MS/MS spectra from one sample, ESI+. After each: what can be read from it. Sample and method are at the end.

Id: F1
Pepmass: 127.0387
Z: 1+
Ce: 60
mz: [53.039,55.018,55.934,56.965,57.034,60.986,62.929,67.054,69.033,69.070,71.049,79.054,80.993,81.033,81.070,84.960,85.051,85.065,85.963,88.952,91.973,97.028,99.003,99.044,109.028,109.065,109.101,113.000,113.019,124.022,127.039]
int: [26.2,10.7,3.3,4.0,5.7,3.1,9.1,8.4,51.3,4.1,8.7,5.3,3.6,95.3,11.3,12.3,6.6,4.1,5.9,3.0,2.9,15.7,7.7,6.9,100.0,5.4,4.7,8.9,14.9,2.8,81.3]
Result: Composition C6H7O3+; not identified further. (p = 1.00). Elutes at 7.7 min.
Assigned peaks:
- 127.039: C6H7O3+ (precursor)
- 109.028: C6H5O2+ (H2O lost)
- 99.044: C5H7O2+ (CO lost)
- 97.028: C5H5O2+ (CH2O lost)
- 81.033: C5H5O+ (CH2O2 lost)
- 71.049: C4H7O+ (C2O2 lost)
- 69.033: C4H5O+ (C2H2O2 lost)
- 57.034: C3H5O+ (C3H2O2 lost)
- 55.018: C3H3O+ (C3H4O2 lost)
- 53.039: C4H5+ (C2H2O3 lost)

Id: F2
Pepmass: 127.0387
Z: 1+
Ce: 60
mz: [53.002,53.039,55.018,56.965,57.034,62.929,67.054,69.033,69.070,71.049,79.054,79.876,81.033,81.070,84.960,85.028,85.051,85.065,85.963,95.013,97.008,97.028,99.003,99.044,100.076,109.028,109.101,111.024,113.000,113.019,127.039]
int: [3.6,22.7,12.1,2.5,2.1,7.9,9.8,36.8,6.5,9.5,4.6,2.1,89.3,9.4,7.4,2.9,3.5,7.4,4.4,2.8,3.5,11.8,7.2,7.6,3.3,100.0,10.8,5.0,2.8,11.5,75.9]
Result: Composition C6H7O3+; not identified further. Possibly formed in the source. (p = 1.00). Elutes at 7.3 min.
Assigned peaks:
- 127.039: C6H7O3+ (precursor)
- 109.028: C6H5O2+ (H2O lost)
- 99.044: C5H7O2+ (CO lost)
- 97.028: C5H5O2+ (CH2O lost)
- 81.033: C5H5O+ (CH2O2 lost)
- 71.049: C4H7O+ (C2O2 lost)
- 69.033: C4H5O+ (C2H2O2 lost)
- 55.018: C3H3O+ (C3H4O2 lost)
- 53.039: C4H5+ (C2H2O3 lost)

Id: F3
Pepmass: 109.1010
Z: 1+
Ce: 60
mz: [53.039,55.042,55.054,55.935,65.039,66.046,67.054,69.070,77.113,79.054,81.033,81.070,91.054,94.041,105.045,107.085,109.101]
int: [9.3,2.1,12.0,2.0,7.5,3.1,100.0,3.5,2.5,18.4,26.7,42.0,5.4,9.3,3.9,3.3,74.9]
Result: Composition C8H13+; not identified further. (p = 1.00). Elutes at 7.4 min.
Assigned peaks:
- 109.101: C8H13+ (precursor)
- 81.070: C6H9+ (C2H4 lost)
- 79.054: C6H7+ (C2H6 lost)
- 67.054: C5H7+ (C3H6 lost)
- 65.039: C5H5+ (C3H8 lost)
- 55.054: C4H7+ (C4H6 lost)
- 53.039: C4H5+ (C4H8 lost)

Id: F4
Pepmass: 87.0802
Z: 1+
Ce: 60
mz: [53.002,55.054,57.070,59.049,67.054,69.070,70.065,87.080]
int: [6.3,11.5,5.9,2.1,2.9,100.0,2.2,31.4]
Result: Likely formula C5H10O ([M+H]+, ion C5H11O+). (p = 0.99). Elutes at 7.5 min.
Candidates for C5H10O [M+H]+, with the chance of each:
- Cyclopentanol, OC1CCCC1: 25%
- 2-Methyltetrahydrofuran, CC1CCCO1: 5%
- Isoprenol, C=C(C)CCO: 4%
- Tetrahydropyran, C1CCOCC1: 3%
- none of these: 63%
Assigned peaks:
- 87.080: C5H11O+ (precursor)
- 69.070: C5H9+ (H2O lost)
- 57.070: C4H9+ (CH2O lost)
- 55.054: C4H7+ (CH4O lost)

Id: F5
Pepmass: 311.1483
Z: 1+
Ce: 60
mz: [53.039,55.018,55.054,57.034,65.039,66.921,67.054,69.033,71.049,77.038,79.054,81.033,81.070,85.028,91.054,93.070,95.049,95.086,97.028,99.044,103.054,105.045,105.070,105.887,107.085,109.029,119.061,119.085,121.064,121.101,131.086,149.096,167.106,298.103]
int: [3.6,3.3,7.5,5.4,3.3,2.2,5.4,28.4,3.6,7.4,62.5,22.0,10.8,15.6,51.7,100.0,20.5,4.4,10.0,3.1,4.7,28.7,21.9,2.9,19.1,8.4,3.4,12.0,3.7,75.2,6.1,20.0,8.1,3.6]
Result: Composition C16H23O6+; not identified further. (p = 0.99). Elutes at 7.4 min.
Assigned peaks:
- 167.106: C10H15O2+
- 149.096: C10H13O+
- 131.086: C10H11+
- 121.101: C9H13+
- 119.085: C9H11+
- 109.029: C6H5O2+
- 107.085: C8H11+
- 105.070: C8H9+
- 103.054: C8H7+
- 97.028: C5H5O2+
- 95.086: C7H11+
- 95.049: C6H7O+
- 93.070: C7H9+
- 91.054: C7H7+
- 85.028: C4H5O2+
- 81.070: C6H9+
- 81.033: C5H5O+
- 79.054: C6H7+
- 77.038: C6H5+
- 69.033: C4H5O+
- 67.054: C5H7+
- 57.034: C3H5O+
- 55.054: C4H7+

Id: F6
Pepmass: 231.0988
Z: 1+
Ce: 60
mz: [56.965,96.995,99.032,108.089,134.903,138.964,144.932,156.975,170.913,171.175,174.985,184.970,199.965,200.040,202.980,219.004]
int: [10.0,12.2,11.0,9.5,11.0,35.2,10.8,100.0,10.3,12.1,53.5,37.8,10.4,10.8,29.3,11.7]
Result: Unknown. Elutes at 7.5 min.

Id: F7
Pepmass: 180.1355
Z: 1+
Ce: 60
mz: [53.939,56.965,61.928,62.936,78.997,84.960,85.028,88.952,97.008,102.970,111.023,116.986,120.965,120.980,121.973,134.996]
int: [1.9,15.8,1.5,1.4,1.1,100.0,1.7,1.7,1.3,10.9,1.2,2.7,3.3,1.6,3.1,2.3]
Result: No annotation. Elutes at 7.7 min.

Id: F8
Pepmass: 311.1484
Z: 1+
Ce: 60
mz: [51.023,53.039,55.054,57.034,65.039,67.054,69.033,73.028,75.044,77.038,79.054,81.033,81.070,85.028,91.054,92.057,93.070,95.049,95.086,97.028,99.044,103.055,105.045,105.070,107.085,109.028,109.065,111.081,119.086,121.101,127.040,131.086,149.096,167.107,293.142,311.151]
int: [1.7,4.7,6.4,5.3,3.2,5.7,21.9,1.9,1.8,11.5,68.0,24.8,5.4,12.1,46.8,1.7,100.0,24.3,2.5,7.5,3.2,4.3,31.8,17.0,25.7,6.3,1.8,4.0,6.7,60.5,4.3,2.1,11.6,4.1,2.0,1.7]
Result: Composition C16H23O6+; not identified further. (p = 0.99). Elutes at 7.5 min.
Assigned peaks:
- 311.151: C16H23O6+ (precursor)
- 167.107: C10H15O2+
- 149.096: C10H13O+
- 127.040: C6H7O3+
- 121.101: C9H13+
- 119.086: C9H11+
- 109.028: C6H5O2+
- 107.085: C8H11+
- 105.070: C8H9+
- 103.055: C8H7+
- 97.028: C5H5O2+
- 95.049: C6H7O+
- 93.070: C7H9+
- 91.054: C7H7+
- 85.028: C4H5O2+
- 81.070: C6H9+
- 81.033: C5H5O+
- 79.054: C6H7+
- 77.038: C6H5+
- 69.033: C4H5O+
- 67.054: C5H7+
- 57.034: C3H5O+
- 55.054: C4H7+
- 53.039: C4H5+

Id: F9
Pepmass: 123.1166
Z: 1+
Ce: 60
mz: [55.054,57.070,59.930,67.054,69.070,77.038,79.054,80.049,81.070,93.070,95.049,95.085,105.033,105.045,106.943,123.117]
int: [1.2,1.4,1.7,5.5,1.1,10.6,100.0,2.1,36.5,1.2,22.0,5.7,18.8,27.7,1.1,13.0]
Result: Composition C9H15+; not identified further. (p = 0.99). Elutes at 7.3 min.
Assigned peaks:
- 123.117: C9H15+ (precursor)
- 95.085: C7H11+ (C2H4 lost)
- 81.070: C6H9+ (C3H6 lost)
- 79.054: C6H7+ (C3H8 lost)
- 67.054: C5H7+ (C4H8 lost)

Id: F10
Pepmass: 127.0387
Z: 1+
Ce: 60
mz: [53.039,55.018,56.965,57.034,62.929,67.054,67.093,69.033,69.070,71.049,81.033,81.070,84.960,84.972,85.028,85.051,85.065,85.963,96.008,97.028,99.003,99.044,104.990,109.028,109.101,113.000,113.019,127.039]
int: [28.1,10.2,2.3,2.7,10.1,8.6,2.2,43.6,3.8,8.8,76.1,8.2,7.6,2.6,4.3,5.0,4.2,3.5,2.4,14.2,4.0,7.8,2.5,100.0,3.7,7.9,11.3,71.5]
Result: Composition C6H7O3+; not identified further. (p = 1.00). Elutes at 7.5 min.
Assigned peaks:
- 127.039: C6H7O3+ (precursor)
- 109.028: C6H5O2+ (H2O lost)
- 99.044: C5H7O2+ (CO lost)
- 97.028: C5H5O2+ (CH2O lost)
- 85.028: C4H5O2+ (C2H2O lost)
- 81.033: C5H5O+ (CH2O2 lost)
- 71.049: C4H7O+ (C2O2 lost)
- 69.033: C4H5O+ (C2H2O2 lost)
- 55.018: C3H3O+ (C3H4O2 lost)
- 53.039: C4H5+ (C2H2O3 lost)

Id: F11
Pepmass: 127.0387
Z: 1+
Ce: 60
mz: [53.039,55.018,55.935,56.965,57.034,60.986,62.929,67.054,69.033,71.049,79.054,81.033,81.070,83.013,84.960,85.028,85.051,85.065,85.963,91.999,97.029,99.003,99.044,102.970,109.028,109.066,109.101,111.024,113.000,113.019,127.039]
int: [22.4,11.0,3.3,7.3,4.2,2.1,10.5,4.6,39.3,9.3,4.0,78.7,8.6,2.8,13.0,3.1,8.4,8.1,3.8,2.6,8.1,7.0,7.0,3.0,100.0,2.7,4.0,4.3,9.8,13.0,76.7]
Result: Composition C6H7O3+; not identified further. Likely class: Organooxygen compounds. (p = 1.00). Elutes at 7.8 min.
Assigned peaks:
- 127.039: C6H7O3+ (precursor)
- 109.028: C6H5O2+ (H2O lost)
- 99.044: C5H7O2+ (CO lost)
- 97.029: C5H5O2+ (CH2O lost)
- 81.033: C5H5O+ (CH2O2 lost)
- 71.049: C4H7O+ (C2O2 lost)
- 69.033: C4H5O+ (C2H2O2 lost)
- 57.034: C3H5O+ (C3H2O2 lost)
- 55.018: C3H3O+ (C3H4O2 lost)
- 53.039: C4H5+ (C2H2O3 lost)

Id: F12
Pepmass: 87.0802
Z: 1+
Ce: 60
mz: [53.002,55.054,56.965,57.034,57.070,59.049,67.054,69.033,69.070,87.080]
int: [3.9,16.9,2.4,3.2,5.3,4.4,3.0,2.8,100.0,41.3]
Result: Likely formula C5H10O ([M+H]+, ion C5H11O+). (p = 0.98). Elutes at 7.7 min.
Candidates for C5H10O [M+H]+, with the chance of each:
- Cyclopentanol, OC1CCCC1: 25%
- 2-Methyltetrahydrofuran, CC1CCCO1: 5%
- Isoprenol, C=C(C)CCO: 4%
- Tetrahydropyran, C1CCOCC1: 3%
- none of these: 63%
Assigned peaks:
- 87.080: C5H11O+ (precursor)
- 69.070: C5H9+ (H2O lost)
- 59.049: C3H7O+ (C2H4 lost)
- 57.070: C4H9+ (CH2O lost)
- 55.054: C4H7+ (CH4O lost)

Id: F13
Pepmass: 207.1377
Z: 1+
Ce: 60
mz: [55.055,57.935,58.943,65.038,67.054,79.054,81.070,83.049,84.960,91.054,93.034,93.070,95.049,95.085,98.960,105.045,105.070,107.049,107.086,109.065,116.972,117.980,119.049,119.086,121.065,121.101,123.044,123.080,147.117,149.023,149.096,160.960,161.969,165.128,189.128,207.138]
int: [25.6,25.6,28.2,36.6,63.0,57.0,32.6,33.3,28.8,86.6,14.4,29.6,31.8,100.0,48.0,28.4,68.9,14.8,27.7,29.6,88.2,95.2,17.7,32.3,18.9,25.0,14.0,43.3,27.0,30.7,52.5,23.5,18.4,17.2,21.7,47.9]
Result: Composition C13H19O2+; not identified further. (p = 1.00). Elutes at 7.3 min.
Assigned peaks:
- 207.138: C13H19O2+ (precursor)
- 189.128: C13H17O+ (H2O lost)
- 165.128: C11H17O+ (C2H2O lost)
- 149.096: C10H13O+ (C3H6O lost)
- 147.117: C11H15+ (C2H4O2 lost)
- 123.080: C8H11O+ (C5H8O lost)
- 123.044: C7H7O2+ (C6H12 lost)
- 121.101: C9H13+ (C4H6O2 lost)
- 121.065: C8H9O+ (C5H10O lost)
- 119.086: C9H11+ (C4H8O2 lost)
- 119.049: C8H7O+ (C5H12O lost)
- 109.065: C7H9O+ (C6H10O lost)
- 107.086: C8H11+
- 107.049: C7H7O+
- 105.070: C8H9+
- 95.085: C7H11+
- 95.049: C6H7O+
- 93.070: C7H9+
- 93.034: C6H5O+
- 91.054: C7H7+
- 83.049: C5H7O+
- 81.070: C6H9+
- 79.054: C6H7+
- 67.054: C5H7+
- 65.038: C5H5+
- 55.055: C4H7+

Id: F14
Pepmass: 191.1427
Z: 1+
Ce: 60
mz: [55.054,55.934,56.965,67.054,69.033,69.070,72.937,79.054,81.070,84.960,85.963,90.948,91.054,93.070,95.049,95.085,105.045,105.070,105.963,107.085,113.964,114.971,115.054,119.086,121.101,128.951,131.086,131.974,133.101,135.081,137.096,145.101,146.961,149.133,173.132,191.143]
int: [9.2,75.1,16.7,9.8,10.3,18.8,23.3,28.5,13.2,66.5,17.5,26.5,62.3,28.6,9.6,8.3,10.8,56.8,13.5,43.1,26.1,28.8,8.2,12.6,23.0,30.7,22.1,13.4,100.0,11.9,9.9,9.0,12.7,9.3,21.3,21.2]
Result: Composition C13H19O+; not identified further. (p = 1.00). Elutes at 7.8 min.
Assigned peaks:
- 191.143: C13H19O+ (precursor)
- 173.132: C13H17+ (H2O lost)
- 149.133: C11H17+ (C2H2O lost)
- 145.101: C11H13+ (C2H6O lost)
- 137.096: C9H13O+ (C4H6 lost)
- 135.081: C9H11O+ (C4H8 lost)
- 133.101: C10H13+ (C3H6O lost)
- 131.086: C10H11+ (C3H8O lost)
- 121.101: C9H13+ (C4H6O lost)
- 119.086: C9H11+ (C4H8O lost)
- 107.085: C8H11+ (C5H8O lost)
- 105.070: C8H9+ (C5H10O lost)
- 95.085: C7H11+ (C6H8O lost)
- 95.049: C6H7O+ (C7H12 lost)
- 93.070: C7H9+ (C6H10O lost)
- 91.054: C7H7+
- 81.070: C6H9+
- 79.054: C6H7+
- 69.070: C5H9+
- 69.033: C4H5O+
- 67.054: C5H7+
- 55.054: C4H7+

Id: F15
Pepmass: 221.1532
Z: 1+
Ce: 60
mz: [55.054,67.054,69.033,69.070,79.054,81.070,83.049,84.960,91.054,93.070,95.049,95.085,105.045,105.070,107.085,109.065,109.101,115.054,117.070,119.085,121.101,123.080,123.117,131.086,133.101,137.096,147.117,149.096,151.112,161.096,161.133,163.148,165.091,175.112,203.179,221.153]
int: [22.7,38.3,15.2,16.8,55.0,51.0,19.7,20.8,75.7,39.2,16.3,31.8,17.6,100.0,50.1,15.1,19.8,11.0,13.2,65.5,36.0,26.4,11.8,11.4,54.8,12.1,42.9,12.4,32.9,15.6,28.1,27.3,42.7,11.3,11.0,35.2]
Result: Composition C14H21O2+; not identified further. (p = 1.00). Elutes at 7.3 min.
Assigned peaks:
- 221.153: C14H21O2+ (precursor)
- 175.112: C12H15O+ (C2H6O lost)
- 165.091: C10H13O2+ (C4H8 lost)
- 163.148: C12H19+ (C2H2O2 lost)
- 161.133: C12H17+ (C2H4O2 lost)
- 161.096: C11H13O+ (C3H8O lost)
- 151.112: C10H15O+ (C4H6O lost)
- 149.096: C10H13O+ (C4H8O lost)
- 147.117: C11H15+ (C3H6O2 lost)
- 137.096: C9H13O+ (C5H8O lost)
- 133.101: C10H13+ (C4H8O2 lost)
- 131.086: C10H11+ (C4H10O2 lost)
- 123.117: C9H15+ (C5H6O2 lost)
- 123.080: C8H11O+ (C6H10O lost)
- 121.101: C9H13+
- 119.085: C9H11+
- 117.070: C9H9+
- 115.054: C9H7+
- 109.101: C8H13+
- 109.065: C7H9O+
- 107.085: C8H11+
- 105.070: C8H9+
- 95.085: C7H11+
- 95.049: C6H7O+
- 93.070: C7H9+
- 91.054: C7H7+
- 83.049: C5H7O+
- 81.070: C6H9+
- 79.054: C6H7+
- 69.070: C5H9+
- 69.033: C4H5O+
- 67.054: C5H7+
- 55.054: C4H7+

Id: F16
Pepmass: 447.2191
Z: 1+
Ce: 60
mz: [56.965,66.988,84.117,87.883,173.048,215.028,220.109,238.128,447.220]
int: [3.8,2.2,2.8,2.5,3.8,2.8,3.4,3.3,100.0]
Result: Not annotated. Elutes at 7.7 min.

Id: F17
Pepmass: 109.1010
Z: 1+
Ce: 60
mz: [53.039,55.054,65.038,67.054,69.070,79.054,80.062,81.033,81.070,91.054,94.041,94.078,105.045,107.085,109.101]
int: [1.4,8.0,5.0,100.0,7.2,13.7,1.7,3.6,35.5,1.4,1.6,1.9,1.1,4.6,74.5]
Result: Composition C8H13+; not identified further. (p = 1.00). Elutes at 7.3 min.
Assigned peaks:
- 109.101: C8H13+ (precursor)
- 81.070: C6H9+ (C2H4 lost)
- 79.054: C6H7+ (C2H6 lost)
- 69.070: C5H9+ (C3H4 lost)
- 67.054: C5H7+ (C3H6 lost)
- 65.038: C5H5+ (C3H8 lost)
- 55.054: C4H7+ (C4H6 lost)

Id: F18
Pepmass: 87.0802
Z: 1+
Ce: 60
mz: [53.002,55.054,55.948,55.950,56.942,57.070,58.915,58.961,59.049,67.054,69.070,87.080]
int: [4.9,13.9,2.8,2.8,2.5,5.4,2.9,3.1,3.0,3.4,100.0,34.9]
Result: Likely formula C5H10O ([M+H]+, ion C5H11O+). (p = 0.97). Elutes at 7.4 min.
Candidates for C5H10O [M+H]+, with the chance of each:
- Cyclopentanol, OC1CCCC1: 25%
- 2-Methyltetrahydrofuran, CC1CCCO1: 5%
- Isoprenol, C=C(C)CCO: 4%
- Tetrahydropyran, C1CCOCC1: 3%
- none of these: 63%
Assigned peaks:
- 87.080: C5H11O+ (precursor)
- 69.070: C5H9+ (H2O lost)
- 57.070: C4H9+ (CH2O lost)
- 55.054: C4H7+ (CH4O lost)

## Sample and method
Source: Quercus ilex
Instrument: Thermo Q Exactive Orbitrap
Study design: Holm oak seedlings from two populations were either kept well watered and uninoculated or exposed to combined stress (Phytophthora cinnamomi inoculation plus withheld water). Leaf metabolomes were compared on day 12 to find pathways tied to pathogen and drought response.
Time: day 12
Method: positive mode
Treatment: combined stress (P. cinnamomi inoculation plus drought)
Material: leaf
Sample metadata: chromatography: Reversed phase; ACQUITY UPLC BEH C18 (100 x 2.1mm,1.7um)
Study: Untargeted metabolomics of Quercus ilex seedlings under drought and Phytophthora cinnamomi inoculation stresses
